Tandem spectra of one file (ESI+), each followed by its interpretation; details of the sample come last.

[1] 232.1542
strong (>30%): 85.0285 [C4H5O2+] 194.9405 212.9511 232.1542 [precursor]
medium (5-30%): 173.0808 [C8H13O4+] 184.9561 60.0812 [C3H10N+] 166.9456
weak (<5%): 202.9670 144.1019 209.9640 217.9567 86.0964 86.0319
Result: [M+H]+ of CAR 4:0, C11H21NO4 (rule-based lipid annotation). tR 0.6 min.

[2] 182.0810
strong (>30%): 136.0756 [C8H10NO+] 165.0546 [C9H9O3+] 123.0439 [C7H7O2+]
medium (5-30%): 119.0491 [C8H7O+] 147.0439 [C9H7O2+] 91.0541 [C7H7+]
weak (<5%): 137.0791 182.0810 [precursor] 95.0491 [C6H7O+] 113.9636 166.0580
Result: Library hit: Tyrosine; C9H11NO3; [M+H]+; NC(Cc1ccc(O)cc1)C(=O)O. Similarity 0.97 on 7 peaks. tR 0.4 min.

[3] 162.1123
strong (>30%): 162.1124 [precursor]
medium (5-30%): 103.0389 [C4H7O3+] 60.0812 [C3H10N+] 102.0913 [C5H12NO+] 85.0284 [C4H5O2+]
weak (<5%): 104.0422
Result: The ion is C7H16NO3+. tR 0.3 min.

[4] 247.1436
strong (>30%): 188.0706 [C11H10NO2+] 60.0812 [C3H10N+ protonated trimethylamine] 146.0601 [C9H8NO+]
medium (5-30%): 237.9076 189.0741 84.9598
weak (<5%): 144.0805 [C10H10N+] 181.9186 118.0654 [C8H8N+] 225.9100 161.8935 201.1566 197.9140
Result: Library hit: Hypaphorine; C14H18N2O2; [M+H]+; c12ccccc1[nH]cc2CC(C(=O)[O-])[N+](C)(C)C. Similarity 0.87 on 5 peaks. tR 2.0 min.

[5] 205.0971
strong (>30%): 188.0705 [C11H10NO2+] 146.0600 [C9H8NO+]
medium (5-30%): 144.0807 [C10H10N+] 118.0650 [C8H8N+] 159.0917 [C10H11N2+] 189.0738
weak (<5%): 132.0807 [C9H10N+] 170.0599 [C11H8NO+] 147.0634 163.9400 181.9506
Result: Level 2: Tryptophan | C11H12N2O2 | [M+H]+ | NC(Cc1c[nH]c2ccccc12)C(=O)O The spectrum does not separate it from O=C(O)CNCc1c[nH]c2ccccc12. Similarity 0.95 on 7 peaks. tR 1.0 min.

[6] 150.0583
strong (>30%): 104.0527 [C4H10NS+] 56.0499 [C3H6N+] 133.0316 [C5H9O2S+] 61.0110 [C2H5S+]
medium (5-30%): 102.0549 [C4H8NO2+] 87.0263 [C4H7S+] 150.0582 [precursor] 125.9609 74.0602 [C3H8NO+] 122.0191 74.0238 [C2H4NO2+]
weak (<5%): 130.9663 128.0229 107.9503
Result: Level 2: Methionine | C5H11NO2S | [M+H]+ | CSCCC(N)C(=O)O. Compound class: Carboxylic acids and derivatives. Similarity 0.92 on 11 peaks. tR 0.4 min.

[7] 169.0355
strong (>30%): 169.0355 [precursor]
medium (5-30%): 126.0297 [C4H4N3O2+] 141.0405 [C4H5N4O2+] 152.0089
weak (<5%): 98.0348 [C3H4N3O+] 144.0403 99.0187 [C3H3N2O2+] 146.9817 70.0402 55.0295 128.9709 127.0337 84.9600 96.0191 [C3H2N3O+]
Result: Neutral formula C5H4N4O3 ([M+H]+); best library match Uric acid, SMILES [nH]1c(=O)[nH]c2[nH]c(=O)[nH]c2c1=O. Belongs to Imidazopyrimidines. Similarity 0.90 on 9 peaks. tR 0.4 min.

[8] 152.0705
strong (>30%): 152.0706 [precursor] 110.0600 [C6H8NO+]
weak (<5%): 111.0633 59.0734 111.0440 58.0655 134.0603
Result: The ion is C8H10NO2+. tR 1.2 min.

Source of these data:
Sample origin: Homo sapiens
Acquired on: Q Exactive
Preparation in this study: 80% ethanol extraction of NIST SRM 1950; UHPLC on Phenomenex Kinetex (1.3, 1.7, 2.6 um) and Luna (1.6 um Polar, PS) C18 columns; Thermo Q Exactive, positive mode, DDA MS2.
Extract: 80% ethanol
Method: Luna 1.6 um C18 PS
Dose: dilution factor 25
Material: serum (NIST SRM 1950)
Title: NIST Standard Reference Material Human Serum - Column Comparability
